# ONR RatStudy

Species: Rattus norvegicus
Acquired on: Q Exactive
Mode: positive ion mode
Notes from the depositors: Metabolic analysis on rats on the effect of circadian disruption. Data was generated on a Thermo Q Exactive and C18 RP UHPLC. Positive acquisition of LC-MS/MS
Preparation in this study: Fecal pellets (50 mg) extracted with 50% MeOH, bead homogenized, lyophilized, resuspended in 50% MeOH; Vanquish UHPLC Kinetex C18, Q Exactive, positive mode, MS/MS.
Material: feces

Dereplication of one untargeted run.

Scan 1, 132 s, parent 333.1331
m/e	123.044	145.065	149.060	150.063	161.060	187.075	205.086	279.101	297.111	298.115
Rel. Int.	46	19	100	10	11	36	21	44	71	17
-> The ion is C18H21O6+. Estimated probability 1.00.
Peaks: 297.111 C18H17O4+ loss of 2 H2O; 279.101 C18H15O3+ loss of 3 H2O; 205.086 C12H13O3+; 187.075 C12H11O2+; 161.060 C10H9O2+; 149.060 C9H9O2+; 145.065 C10H9O+; 123.044 C7H7O2+

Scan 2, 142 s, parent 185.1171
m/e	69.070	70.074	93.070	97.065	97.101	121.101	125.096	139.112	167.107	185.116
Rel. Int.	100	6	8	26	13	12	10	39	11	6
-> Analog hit: Allyl hexanoate | C=CCOC(=O)CCCCC | [M+H]+ | delta +27.9949 | +CO. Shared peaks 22, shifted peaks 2. Formula C10H16O3, [M+H]+. Treat the relationship as a lead only.
Peaks: 185.116 C10H17O3+ (precursor); 167.107 C10H15O2+ loss of H2O; 139.112 C9H15O+ loss of CH2O2; 125.096 C8H13O+ loss of C2H4O2; 97.101 C7H13+ loss of C3H4O3; 97.065 C6H9O+ loss of C4H8O2; 93.070 C7H9+ loss of C3H8O3; 69.070 C5H9+

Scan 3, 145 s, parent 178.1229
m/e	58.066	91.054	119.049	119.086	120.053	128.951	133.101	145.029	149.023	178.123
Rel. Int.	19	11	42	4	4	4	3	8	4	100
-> The ion is C11H16NO+. Estimated probability 1.00.
Structure candidates for C11H16NO [M]+, most likely first: (2-formylphenyl)methyl-trimethylazanium, C[N+](C)(C)Cc1ccccc1C=O 0.16; trimethyl(phenacyl)azanium, C[N+](C)(C)CC(=O)c1ccccc1 0.09; (3-formylphenyl)methyl-trimethylazanium, C[N+](C)(C)Cc1cccc(C=O)c1 0.06; something else 0.69
Peaks: 178.123 C11H16NO+ (precursor); 119.086 C9H11+ loss of C2H5NO; 119.049 C8H7O+ loss of C3H9N; 91.054 C7H7+ loss of C4H9NO; 58.066 C3H8N+

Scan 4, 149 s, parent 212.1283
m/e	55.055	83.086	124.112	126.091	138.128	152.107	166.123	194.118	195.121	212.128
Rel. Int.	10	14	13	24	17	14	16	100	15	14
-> The ion is C11H18NO3+. Estimated probability 1.00.
Peaks: 212.128 C11H18NO3+ (precursor); 194.118 C11H16NO2+ loss of H2O; 166.123 C10H16NO+ loss of CH2O2; 152.107 C9H14NO+ loss of C2H4O2; 138.128 C9H16N+ loss of C2H2O3; 126.091 C7H12NO+ loss of C4H6O2; 124.112 C8H14N+ loss of C3H4O3; 83.086 C6H11+; 55.055 C4H7+

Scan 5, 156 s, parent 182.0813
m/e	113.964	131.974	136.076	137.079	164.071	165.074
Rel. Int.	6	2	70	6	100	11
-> The ion is C9H12NO3+. Estimated probability 0.99.
Peaks: 164.071 C9H10NO2+ loss of H2O; 136.076 C8H10NO+ loss of CH2O2

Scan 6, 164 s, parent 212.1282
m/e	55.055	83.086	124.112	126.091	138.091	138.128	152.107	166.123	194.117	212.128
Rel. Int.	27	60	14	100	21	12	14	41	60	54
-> C11H18NO3+; most likely C11H17NO3 as [M+H]+. No structure assigned. Estimated probability 0.85.
Peaks: 212.128 C11H18NO3+ (precursor); 194.117 C11H16NO2+ loss of H2O; 166.123 C10H16NO+ loss of CH2O2; 152.107 C9H14NO+ loss of C2H4O2; 138.128 C9H16N+ loss of C2H2O3; 138.091 C8H12NO+ loss of C3H6O2; 126.091 C7H12NO+ loss of C4H6O2; 124.112 C8H14N+ loss of C3H4O3; 83.086 C6H11+; 55.055 C4H7+

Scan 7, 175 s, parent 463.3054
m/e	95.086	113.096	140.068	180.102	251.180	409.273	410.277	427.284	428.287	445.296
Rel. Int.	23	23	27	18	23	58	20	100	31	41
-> Ion formula probably C27H43O6+. Estimated probability 0.83.
Peaks: 445.296 C27H41O5+ loss of H2O; 427.284 C27H39O4+ loss of 2 H2O; 409.273 C27H37O3+ loss of 3 H2O; 251.180 C19H23+; 113.096 C7H13O+; 95.086 C7H11+

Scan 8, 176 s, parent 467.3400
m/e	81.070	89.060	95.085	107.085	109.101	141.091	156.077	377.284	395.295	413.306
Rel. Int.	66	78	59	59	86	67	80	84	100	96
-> C27H47O6+; most likely C27H46O6 as [M+H]+. No structure assigned. Estimated probability 0.92.
Peaks: 413.306 C27H41O3+ loss of 3 H2O; 395.295 C27H39O2+ loss of H8O4; 377.284 C27H37O+ loss of H10O5; 141.091 C8H13O2+; 109.101 C8H13+; 107.085 C8H11+; 95.085 C7H11+; 81.070 C6H9+

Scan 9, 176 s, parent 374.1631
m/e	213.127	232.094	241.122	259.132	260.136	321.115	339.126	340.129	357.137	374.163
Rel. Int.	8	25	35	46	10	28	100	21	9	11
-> C17H28NO6S+; most likely C17H24O6S as [M+NH4]+. No structure assigned. Estimated probability 0.96.
Peaks: 374.163 C17H28NO6S+ (precursor); 357.137 C17H25O6S+ loss of NH3; 339.126 C17H23O5S+ loss of H2O + NH3; 321.115 C17H21O4S+ loss of 2 H2O + NH3; 259.132 C16H19O3+; 241.122 C16H17O2+; 213.127 C15H17O+

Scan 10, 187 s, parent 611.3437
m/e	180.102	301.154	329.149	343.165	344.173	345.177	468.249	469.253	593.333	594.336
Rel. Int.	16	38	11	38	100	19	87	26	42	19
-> C33H47N4O7+; most likely C33H46N4O7 as [M+H]+. No structure assigned. Estimated probability 0.97.
Peaks: 593.333 C33H45N4O6+ loss of H2O; 468.249 C26H34N3O5+; 344.173 C19H24N2O4+•; 343.165 C19H23N2O4+; 329.149 C18H21N2O4+; 301.154 C17H21N2O3+; 180.102 C10H14NO2+

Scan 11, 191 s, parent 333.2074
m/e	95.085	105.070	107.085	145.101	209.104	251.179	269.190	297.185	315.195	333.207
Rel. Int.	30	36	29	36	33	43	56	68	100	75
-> The ion is C20H29O4+. Estimated probability 1.00.
Peaks: 333.207 C20H29O4+ (precursor); 315.195 C20H27O3+ loss of H2O; 297.185 C20H25O2+ loss of 2 H2O; 269.190 C19H25O+ loss of CH2O2 + H2O; 251.179 C19H23+ loss of CH6O4; 145.101 C11H13+; 107.085 C8H11+; 105.070 C8H9+; 95.085 C7H11+

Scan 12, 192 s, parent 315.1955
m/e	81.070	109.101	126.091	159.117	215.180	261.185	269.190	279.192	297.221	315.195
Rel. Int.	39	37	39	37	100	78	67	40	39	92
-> The ion is C20H27O3+. Estimated probability 0.99.
Peaks: 315.195 C20H27O3+ (precursor); 269.190 C19H25O+ loss of CH2O2; 261.185 C17H25O2+ loss of C3H2O; 215.180 C16H23+; 159.117 C12H15+; 109.101 C8H13+; 81.070 C6H9+

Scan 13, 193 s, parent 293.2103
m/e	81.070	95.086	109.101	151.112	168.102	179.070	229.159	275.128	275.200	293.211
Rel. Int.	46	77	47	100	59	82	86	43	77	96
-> The ion is C18H29O3+. Estimated probability 1.00.
Peaks: 293.211 C18H29O3+ (precursor); 275.200 C18H27O2+ loss of H2O; 229.159 C16H21O+ loss of C2H8O2; 179.070 C10H11O3+; 151.112 C10H15O+; 109.101 C8H13+; 95.086 C7H11+; 81.070 C6H9+

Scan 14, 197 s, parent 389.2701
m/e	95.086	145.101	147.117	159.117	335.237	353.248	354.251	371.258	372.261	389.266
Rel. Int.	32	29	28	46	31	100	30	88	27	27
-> The ion is C24H37O4+. Class: Steroids and steroid derivatives. Estimated probability 1.00.
Peaks: 389.266 C24H37O4+ (precursor); 371.258 C24H35O3+ loss of H2O; 353.248 C24H33O2+ loss of 2 H2O; 335.237 C24H31O+ loss of 3 H2O; 159.117 C12H15+; 147.117 C11H15+; 145.101 C11H13+; 95.086 C7H11+

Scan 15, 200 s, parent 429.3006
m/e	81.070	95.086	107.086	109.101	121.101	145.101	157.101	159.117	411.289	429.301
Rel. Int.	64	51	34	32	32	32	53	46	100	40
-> Level 3: related to the [M+H-H2O]+ ion of Gitoxigenin, CC12CCC(O)CC1CCC1C2CCC2(C)C(C3=CC(=O)OC3)C(O)CC12O, with +C4H8 (+56.0626 Da). 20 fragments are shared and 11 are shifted. Ion formula C27H41O4+. The formula is firmer than the structure.
Peaks: 429.301 C27H41O4+ (precursor); 411.289 C27H39O3+ loss of H2O; 159.117 C12H15+; 157.101 C12H13+; 145.101 C11H13+; 109.101 C8H13+; 107.086 C8H11+; 95.086 C7H11+; 81.070 C6H9+

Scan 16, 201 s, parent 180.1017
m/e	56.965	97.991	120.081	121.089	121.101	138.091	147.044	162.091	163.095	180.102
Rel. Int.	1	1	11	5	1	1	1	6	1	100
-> The ion is C10H14NO2+. May be an in-source fragment. Estimated probability 1.00.
Peaks: 180.102 C10H14NO2+ (precursor); 162.091 C10H12NO+ loss of H2O; 138.091 C8H12NO+ loss of C2H2O; 120.081 C8H10N+ loss of C2H4O2

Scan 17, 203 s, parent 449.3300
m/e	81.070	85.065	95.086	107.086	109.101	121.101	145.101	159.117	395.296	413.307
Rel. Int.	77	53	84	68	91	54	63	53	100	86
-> The ion is C27H45O5+. Estimated probability 1.00.
Peaks: 413.307 C27H41O3+ loss of 2 H2O; 395.296 C27H39O2+ loss of 3 H2O; 159.117 C12H15+; 145.101 C11H13+; 109.101 C8H13+; 107.086 C8H11+; 95.086 C7H11+; 85.065 C5H9O+; 81.070 C6H9+

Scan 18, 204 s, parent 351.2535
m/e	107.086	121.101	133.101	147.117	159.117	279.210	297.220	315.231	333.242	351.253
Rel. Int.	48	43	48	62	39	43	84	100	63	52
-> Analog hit: aphidicolin | CC1(CO)C(O)CCC2(C)C1CCC1CC3CC12CCC3(O)CO | [M+H-H2O]+ | delta +30.0106 | +CH2O. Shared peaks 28, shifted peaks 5. Ion formula C21H35O4+. The formula is firmer than the structure.
Peaks: 351.253 C21H35O4+ (precursor); 333.242 C21H33O3+ loss of H2O; 315.231 C21H31O2+ loss of 2 H2O; 297.220 C21H29O+ loss of 3 H2O; 159.117 C12H15+; 147.117 C11H15+; 107.086 C8H11+

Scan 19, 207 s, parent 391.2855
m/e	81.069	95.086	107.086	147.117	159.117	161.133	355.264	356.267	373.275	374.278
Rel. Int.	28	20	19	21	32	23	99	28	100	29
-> The ion is C24H39O4+. Estimated probability 1.00.
Peaks: 373.275 C24H37O3+ loss of H2O; 355.264 C24H35O2+ loss of 2 H2O; 161.133 C12H17+; 159.117 C12H15+; 147.117 C11H15+; 107.086 C8H11+; 95.086 C7H11+; 81.069 C6H9+

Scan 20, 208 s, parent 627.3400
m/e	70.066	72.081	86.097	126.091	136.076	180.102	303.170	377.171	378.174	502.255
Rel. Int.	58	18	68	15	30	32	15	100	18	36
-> C33H47N4O8+; most likely C33H46N4O8 as [M+H]+. No structure assigned. Estimated probability 0.95.
Peaks: 502.255 C26H36N3O7+; 377.171 C19H25N2O6+; 303.170 C17H23N2O3+; 180.102 C10H14NO2+; 136.076 C8H10NO+; 126.091 C7H12NO+; 86.097 C5H12N+; 72.081 C4H10N+; 70.066 C4H8N+

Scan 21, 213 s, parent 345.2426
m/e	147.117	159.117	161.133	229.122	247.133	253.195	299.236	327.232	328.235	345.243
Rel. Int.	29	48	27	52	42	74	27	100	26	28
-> The ion is C22H33O3+. May be an in-source fragment. Estimated probability 0.99.
Peaks: 345.243 C22H33O3+ (precursor); 327.232 C22H31O2+ loss of H2O; 299.236 C21H31O+ loss of CH2O2; 253.195 C19H25+ loss of C3H8O3; 247.133 C15H19O3+ loss of C7H14; 229.122 C15H17O2+; 161.133 C12H17+; 159.117 C12H15+; 147.117 C11H15+

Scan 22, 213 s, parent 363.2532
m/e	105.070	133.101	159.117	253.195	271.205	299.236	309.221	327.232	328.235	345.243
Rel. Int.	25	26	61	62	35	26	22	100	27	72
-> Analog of Digitoxigenin (CC12CCC(O)CC1CCC1C2CCC2(C)C(C3=CC(=O)OC3)CCC12O); mass difference -12.0000, -C. 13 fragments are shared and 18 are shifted. Formula C22H34O4, [M+H]+. The scaffold is a hypothesis.
Peaks: 345.243 C22H33O3+ loss of H2O; 327.232 C22H31O2+ loss of 2 H2O; 309.221 C22H29O+ loss of 3 H2O; 159.117 C12H15+; 105.070 C8H9+

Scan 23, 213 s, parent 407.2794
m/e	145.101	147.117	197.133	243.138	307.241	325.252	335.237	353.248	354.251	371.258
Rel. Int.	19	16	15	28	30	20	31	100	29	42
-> Formula C24H38O5, ion [M+H]+. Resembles 3-alpha-7-beta-12-keto (CC(CCC(=O)O)C1CCC2C3C(O)CC4CC(O)CCC4(C)C3CC(=O)C12C) but not peak for peak; possibly an isomer.
Peaks: 371.258 C24H35O3+ loss of 2 H2O; 353.248 C24H33O2+ loss of 3 H2O; 335.237 C24H31O+ loss of H8O4; 325.252 C23H33O+ loss of CH6O4; 307.241 C23H31+; 197.133 C15H17+; 147.117 C11H15+; 145.101 C11H13+

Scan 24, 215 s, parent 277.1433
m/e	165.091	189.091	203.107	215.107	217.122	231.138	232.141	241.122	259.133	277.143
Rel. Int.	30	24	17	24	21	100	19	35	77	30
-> C16H21O4+; most likely C16H20O4 as [M+H]+. No structure assigned. Estimated probability 0.85.
Structure candidates, most likely first: CC1=C(C)C(=O)C(CCC2(C)CCC(=O)O2)=C(C)C1=O as [M+H]+ 0.21; CC(=CCC1=C(C)C(=O)C(C)=C(C)C1=O)CCC(=O)O as [M+H]+ 0.16; Tocopheronic acid, CC1=C(C)C(=O)C(CCC(C)(O)CCC(=O)O)=C(C)C1=O as [M+H-H2O]+ 0.07; something else 0.56
Peaks: 277.143 C16H21O4+ (precursor); 259.133 C16H19O3+ loss of H2O; 241.122 C16H17O2+ loss of 2 H2O; 231.138 C15H19O2+ loss of CH2O2; 217.122 C14H17O2+ loss of C2H4O2; 215.107 C14H15O2+ loss of C2H6O2; 203.107 C13H15O2+ loss of C3H6O2; 189.091 C12H13O2+ loss of C4H8O2; 165.091 C10H13O2+

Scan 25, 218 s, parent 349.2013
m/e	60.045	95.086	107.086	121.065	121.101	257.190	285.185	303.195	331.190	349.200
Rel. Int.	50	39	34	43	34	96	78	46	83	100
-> C20H29O5+; most likely C20H28O5 as [M+H]+. No structure assigned. Estimated probability 0.94.
Peaks: 349.200 C20H29O5+ (precursor); 331.190 C20H27O4+ loss of H2O; 303.195 C19H27O3+ loss of CH2O2; 285.185 C19H25O2+ loss of CH2O2 + H2O; 257.190 C18H25O+ loss of C2H4O4; 121.065 C8H9O+; 107.086 C8H11+; 95.086 C7H11+

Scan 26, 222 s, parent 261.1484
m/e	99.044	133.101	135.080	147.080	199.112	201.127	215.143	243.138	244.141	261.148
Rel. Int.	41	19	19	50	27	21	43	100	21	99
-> The ion is C16H21O3+. Estimated probability 0.99.
Peaks: 261.148 C16H21O3+ (precursor); 243.138 C16H19O2+ loss of H2O; 215.143 C15H19O+ loss of CH2O2; 201.127 C14H17O+ loss of C2H4O2; 199.112 C14H15O+ loss of C2H6O2; 147.080 C10H11O+; 135.080 C9H11O+; 99.044 C5H7O2+

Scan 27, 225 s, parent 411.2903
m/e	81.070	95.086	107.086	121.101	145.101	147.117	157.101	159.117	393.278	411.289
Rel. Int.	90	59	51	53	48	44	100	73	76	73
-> The ion is C27H39O3+. Class: Steroids and steroid derivatives. Estimated probability 1.00.
Peaks: 411.289 C27H39O3+ (precursor); 393.278 C27H37O2+ loss of H2O; 159.117 C12H15+; 157.101 C12H13+; 147.117 C11H15+; 145.101 C11H13+; 107.086 C8H11+; 95.086 C7H11+; 81.070 C6H9+

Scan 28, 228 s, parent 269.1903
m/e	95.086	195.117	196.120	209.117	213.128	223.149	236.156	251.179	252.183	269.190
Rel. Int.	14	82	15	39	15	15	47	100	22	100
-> The ion is C19H25O+. Estimated probability 1.00.
Peaks: 269.190 C19H25O+ (precursor); 251.179 C19H23+ loss of H2O; 236.156 C18H20+•; 223.149 C17H19+ loss of C2H6O; 213.128 C15H17O+ loss of C4H8; 195.117 C15H15+ loss of C4H10O; 95.086 C7H11+

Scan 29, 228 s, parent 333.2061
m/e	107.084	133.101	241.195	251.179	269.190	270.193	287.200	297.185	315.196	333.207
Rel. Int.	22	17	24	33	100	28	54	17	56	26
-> C20H29O4+; most likely C20H28O4 as [M+H]+. No structure assigned. Estimated probability 0.93.
Peaks: 333.207 C20H29O4+ (precursor); 315.196 C20H27O3+ loss of H2O; 297.185 C20H25O2+ loss of 2 H2O; 287.200 C19H27O2+ loss of CH2O2; 269.190 C19H25O+ loss of CH2O2 + H2O; 251.179 C19H23+ loss of CH6O4; 241.195 C18H25+ loss of C2H4O4

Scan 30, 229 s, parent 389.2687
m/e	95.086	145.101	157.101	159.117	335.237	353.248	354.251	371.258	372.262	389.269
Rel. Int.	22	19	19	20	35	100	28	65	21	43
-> The ion is C24H37O4+. Estimated probability 1.00.
Peaks: 389.269 C24H37O4+ (precursor); 371.258 C24H35O3+ loss of H2O; 353.248 C24H33O2+ loss of 2 H2O; 335.237 C24H31O+ loss of 3 H2O; 159.117 C12H15+; 157.101 C12H13+; 145.101 C11H13+; 95.086 C7H11+

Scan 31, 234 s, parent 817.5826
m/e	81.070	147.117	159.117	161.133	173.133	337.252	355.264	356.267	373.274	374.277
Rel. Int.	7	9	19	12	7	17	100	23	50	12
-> The ion is C48H81O10+. Estimated probability 1.00.
Structure candidates for C24H40O5 [2M+H]+, most likely first: Muricholic acid, CC(CCC(=O)O)C1CCC2C3C(O)C(O)C4CC(O)CCC4(C)C3CCC12C 0.30; something else 0.70
Peaks: 373.274 C24H37O3+; 355.264 C24H35O2+; 337.252 C24H33O+; 173.133 C13H17+; 161.133 C12H17+; 159.117 C12H15+; 147.117 C11H15+; 81.070 C6H9+

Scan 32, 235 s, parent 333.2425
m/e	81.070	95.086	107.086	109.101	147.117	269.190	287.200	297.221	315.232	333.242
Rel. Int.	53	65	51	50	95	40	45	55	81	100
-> C21H33O3+; most likely C21H32O3 as [M+H]+. No structure assigned. Estimated probability 0.85.
Structure candidates for C21H32O3 [M+H]+, most likely first: Alfaxalone, CC(=O)C1CCC2C3CCC4CC(O)CCC4(C)C3C(=O)CC12C 0.30; CC(=O)C1=CCC2C3CCC4CC(O)C(O)CC4(C)C3CCC12C 0.13; 21-Hydroxypregnenolone, CC12CCC(O)CC1=CCC1C2CCC2(C)C(C(=O)CO)CCC12 0.12; CC(=O)C1CCC2C3CC(O)=C4CC(O)CCC4(C)C3CCC12C 0.08; something else 0.37
Peaks: 333.242 C21H33O3+ (precursor); 315.232 C21H31O2+ loss of H2O; 297.221 C21H29O+ loss of 2 H2O; 287.200 C19H27O2+ loss of C2H6O; 269.190 C19H25O+ loss of C2H8O2; 147.117 C11H15+; 109.101 C8H13+; 107.086 C8H11+; 95.086 C7H11+; 81.070 C6H9+

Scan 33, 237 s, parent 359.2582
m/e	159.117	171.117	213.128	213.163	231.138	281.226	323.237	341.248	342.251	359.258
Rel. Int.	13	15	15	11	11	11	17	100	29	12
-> The ion is C23H35O3+. Class: Steroids and steroid derivatives. Estimated probability 1.00.
Peaks: 359.258 C23H35O3+ (precursor); 341.248 C23H33O2+ loss of H2O; 323.237 C23H31O+ loss of 2 H2O; 281.226 C21H29+ loss of C2H6O3; 231.138 C15H19O2+; 213.163 C16H21+; 213.128 C15H17O+; 171.117 C13H15+; 159.117 C12H15+

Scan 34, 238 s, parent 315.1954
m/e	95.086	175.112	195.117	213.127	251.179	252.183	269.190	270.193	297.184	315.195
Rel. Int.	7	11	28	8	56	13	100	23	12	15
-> The ion is C20H27O3+. Estimated probability 1.00.
Peaks: 315.195 C20H27O3+ (precursor); 297.184 C20H25O2+ loss of H2O; 269.190 C19H25O+ loss of CH2O2; 251.179 C19H23+ loss of CH2O2 + H2O; 213.127 C15H17O+; 195.117 C15H15+; 175.112 C12H15O+; 95.086 C7H11+

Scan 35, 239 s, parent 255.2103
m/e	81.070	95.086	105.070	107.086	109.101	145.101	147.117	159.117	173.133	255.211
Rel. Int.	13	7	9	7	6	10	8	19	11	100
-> The ion is C19H27+. Estimated probability 1.00.
Peaks: 255.211 C19H27+ (precursor); 173.133 C13H17+ loss of C6H10; 159.117 C12H15+ loss of C7H12; 147.117 C11H15+; 145.101 C11H13+; 109.101 C8H13+; 107.086 C8H11+; 105.070 C8H9+; 95.086 C7H11+; 81.070 C6H9+

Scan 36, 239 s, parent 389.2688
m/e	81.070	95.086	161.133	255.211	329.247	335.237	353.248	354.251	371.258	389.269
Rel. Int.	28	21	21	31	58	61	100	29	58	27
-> The ion is C24H37O4+. Class: Steroids and steroid derivatives. Estimated probability 1.00.
Peaks: 389.269 C24H37O4+ (precursor); 371.258 C24H35O3+ loss of H2O; 353.248 C24H33O2+ loss of 2 H2O; 335.237 C24H31O+ loss of 3 H2O; 329.247 C22H33O2+ loss of C2H4O2; 255.211 C19H27+; 161.133 C12H17+; 95.086 C7H11+; 81.070 C6H9+

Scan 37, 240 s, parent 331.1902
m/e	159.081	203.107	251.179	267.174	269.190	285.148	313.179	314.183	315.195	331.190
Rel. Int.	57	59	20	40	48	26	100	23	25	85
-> The ion is C20H27O4+. Estimated probability 1.00.
Peaks: 331.190 C20H27O4+ (precursor); 313.179 C20H25O3+ loss of H2O; 285.148 C18H21O3+ loss of C2H6O; 269.190 C19H25O+ loss of CH2O3; 267.174 C19H23O+ loss of CH2O2 + H2O; 251.179 C19H23+ loss of CH4O4; 203.107 C13H15O2+; 159.081 C11H11O+

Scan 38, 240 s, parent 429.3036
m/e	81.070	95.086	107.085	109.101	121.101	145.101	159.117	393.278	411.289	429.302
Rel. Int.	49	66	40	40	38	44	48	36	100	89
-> The ion is C27H41O4+. Estimated probability 1.00.
Peaks: 429.302 C27H41O4+ (precursor); 411.289 C27H39O3+ loss of H2O; 393.278 C27H37O2+ loss of 2 H2O; 159.117 C12H15+; 145.101 C11H13+; 109.101 C8H13+; 107.085 C8H11+; 95.086 C7H11+; 81.070 C6H9+
